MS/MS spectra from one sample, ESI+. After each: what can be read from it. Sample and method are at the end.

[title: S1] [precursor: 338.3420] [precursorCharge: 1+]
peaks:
95.085; 6 = C7H11+
97.101; 4 = C7H13+
111.081; 4 = C7H11O+
111.115; 5
114.092; 5 = C6H12NO+
125.096; 5 = C8H13O+
125.132; 4 = C9H17+
142.122; 4 = C8H16NO+
167.141; 4
240.227; 4
303.302; 9
321.314; 17 = C22H41O+ (loss of NH3)
322.317; 5
338.343; 100 = C22H44NO+ precursor
ID: [M+H]+ of FA 22:1 amide, C22H43NO. Estimated probability 0.98. Eluted at 8.7 min.

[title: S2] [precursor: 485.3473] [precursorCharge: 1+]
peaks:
85.101; 8 = C6H13+
89.061; 28
121.066; 23 = C8H9O+
133.086; 45
147.080; 16 = C10H11O+
165.090; 35 = C10H13O2+
177.114; 19
209.118; 18 = C12H17O3+
247.207; 21 = C17H27O+
291.233; 33 = C19H31O2+
292.234; 12
359.206; 78 = C18H31O7+
360.207; 18
485.346; 100 = C27H49O7+ precursor
ID: Ion C27H49O7+, likely [M+H]+ of C27H48O7; structure open. Class: Benzene and substituted derivatives. Estimated probability 0.93. Eluted at 6.8 min.
Ranked candidates for C27H48O7 [M+H]+: CCCCCCC(C)(C)c1ccc(OCCOCCOCCOCCOCCOCCO)cc1 26%; CCCCCCCCCc1ccc(OCCOCCOCCOCCOCCOCCO)cc1 5%; not listed 69%

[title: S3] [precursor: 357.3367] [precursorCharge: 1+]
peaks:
107.086; 33 = C8H11+
125.132; 26 = C9H17+
135.117; 32 = C10H15+
139.109; 27
163.149; 29 = C12H19+
167.143; 28 = C11H19O+
199.171; 32 = C12H23O2+
209.190; 34
241.216; 28 = C15H29O2+
283.259; 30
303.310; 32
321.316; 100 = C22H41O+ (loss of 2 H2O)
339.326; 32 = C22H43O2+ (loss of H2O)
355.285; 32
ID: Ion C22H45O3+, likely [M+H]+ of C22H44O3; structure open. Estimated probability 0.94. Eluted at 8.0 min.

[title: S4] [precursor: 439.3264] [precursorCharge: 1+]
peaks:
89.059; 64 = C4H9O2+
113.133; 12 = C8H17+
117.090; 10 = C6H13O2+
133.086; 100 = C6H13O3+
177.112; 50 = C8H17O4+
178.115; 10
214.253; 13
221.138; 28 = C10H21O5+
239.146; 17
283.177; 13 = C12H27O7+
327.201; 95 = C14H31O8+
328.204; 12
437.192; 18
439.325; 73
ID: Ion C22H47O8+, likely [M+H]+ of C22H46O8; structure open. Class: Organooxygen compounds. Estimated probability 0.95. Eluted at 5.5 min.
Ranked candidates for C22H46O8 [M+H]+: CCCCCCCCOCCOCCOCCOCCOCCOCCOCCO 27%; not listed 73%

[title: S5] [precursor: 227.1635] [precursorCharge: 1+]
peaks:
83.086; 29 = C6H11+
99.045; 53 = C5H7O2+
105.069; 31 = C8H9+
107.088; 54
109.102; 70 = C8H13+
125.098; 48
127.112; 75 = C8H15O+
128.117; 32
135.081; 30
151.111; 46 = C10H15O+ (loss of C3H8O2)
167.142; 39 = C11H19O+ (loss of C2H4O2)
183.178; 29
209.112; 44
209.153; 100 = C13H21O2+ (loss of H2O)
ID: The ion is C13H23O3+. Estimated probability 0.99. Eluted at 5.7 min.

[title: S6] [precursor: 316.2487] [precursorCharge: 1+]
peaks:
88.076; 21 = C4H10NO+
106.086; 100 = C4H12NO2+
107.090; 8
116.070; 33 = C5H10NO2+
134.083; 4
243.205; 3
255.232; 19 = C16H31O2+ (loss of CH3NO2)
256.232; 4
279.233; 3
298.273; 9
314.283; 7
ID: The ion is C17H34NO4+. Estimated probability 1.00. Eluted at 6.2 min.

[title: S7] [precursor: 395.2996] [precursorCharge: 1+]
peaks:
89.059; 41 = C4H9O2+
113.131; 7 = C8H17+
133.086; 68 = C6H13O3+
134.089; 17
151.096; 6 = C6H15O4+
177.112; 37 = C8H17O4+
195.119; 10
221.140; 10
239.148; 20 = C10H23O6+
283.175; 100 = C12H27O7+
284.179; 28
359.254; 10
361.243; 8
395.300; 81 = C20H43O7+ precursor
ID: Ion C20H43O7+, likely [M+H]+ of C20H42O7; structure open. Class: Organooxygen compounds. Estimated probability 0.93. Eluted at 5.4 min.
Ranked candidates for C20H42O7 [M+H]+: CCCCCCCCOCCOCCOCCOCCOCCOCCO 26%; not listed 74%

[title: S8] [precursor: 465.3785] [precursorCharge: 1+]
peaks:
89.059; 50
90.063; 12
99.118; 12 = C7H15+
113.131; 10 = C8H17+
133.086; 72
134.094; 10
147.104; 12
177.113; 60
195.122; 11 = C8H19O5+
221.139; 10
271.264; 17 = C17H35O2+
283.176; 60 = C12H27O7+
284.178; 14
465.377; 100 = C25H53O7+ precursor
ID: Ion C25H53O7+, likely [M+H]+ of C25H52O7; structure open. Estimated probability 0.96. Eluted at 7.2 min.
Ranked candidates for C25H52O7 [M+H]+: CCCCCCCCCCCCCOCCOCCOCCOCCOCCOCCO 34%; CC(C)CCCCCCCCCCOCCOCCOCCOCCOCCOCCO 13%; not listed 53%

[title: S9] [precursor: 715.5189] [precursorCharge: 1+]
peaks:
89.060; 27 = C4H9O2+
113.132; 7 = C8H17+
117.092; 10 = C6H13O2+
133.086; 35 = C6H13O3+
177.112; 41 = C8H17O4+
213.221; 8 = C14H29O+
221.137; 16 = C10H21O5+
257.249; 20 = C16H33O2+
265.166; 14 = C12H25O6+
301.272; 20 = C18H37O3+
353.219; 9 = C16H33O8+
485.291; 8
547.335; 10 = C24H51O13+
715.518; 100 = C36H75O13+ precursor
ID: Ion C36H75O13+, likely [M+H]+ of C36H74O13; structure open. Estimated probability 0.92. Eluted at 6.8 min.
Ranked candidates for C36H74O13 [M+H]+: CCCCCCCCCCCCOCCOCCOCCOCCOCCOCCOCCOCCOCCOCCOCCOCCO 30%; not listed 70%

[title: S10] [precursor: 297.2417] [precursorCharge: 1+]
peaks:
95.086; 20 = C7H11+
99.081; 19 = C6H11O+
107.084; 19 = C8H11+
109.101; 32 = C8H13+
133.096; 18
135.115; 21
151.111; 27 = C10H15O+
163.150; 19
261.218; 19
279.191; 27
279.231; 100 = C18H31O2+ (loss of H2O)
281.212; 88 = C17H29O3+ (loss of CH4)
295.223; 23
297.242; 40 = C18H33O3+ precursor
ID: The ion is C18H33O3+. Estimated probability 0.99. Eluted at 5.6 min.

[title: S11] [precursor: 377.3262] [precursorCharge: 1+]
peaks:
85.099; 9
89.060; 54
99.117; 11 = C7H15+
107.070; 10 = C4H11O3+
113.133; 8 = C8H17+
133.086; 43
151.096; 9 = C6H15O4+
177.112; 12
183.210; 7 = C13H27+
195.123; 66 = C8H19O5+
196.125; 5
227.234; 8
271.263; 9 = C17H35O2+
377.326; 100 = C21H45O5+ precursor
ID: Ion C21H45O5+, likely [M+H]+ of C21H44O5; structure open. Estimated probability 0.96. Eluted at 7.3 min.
Ranked candidates for C21H44O5 [M+H]+: 2-[2-[2-(2-tridecoxyethoxy)ethoxy]ethoxy]ethanol, CCCCCCCCCCCCCOCCOCCOCCOCCO 43%; 2-[2-[2-[2-(11-methyldodecoxy)ethoxy]ethoxy]ethoxy]ethanol, CC(C)CCCCCCCCCCOCCOCCOCCOCCO 5%; not listed 52%

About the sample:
Source given for the study: environmental samples
Instrument: maXis
Material: house surface swab
Setting: houses along an urbanization gradient, Amazon
Study: Amazon urbanization - housing analysis
Accession: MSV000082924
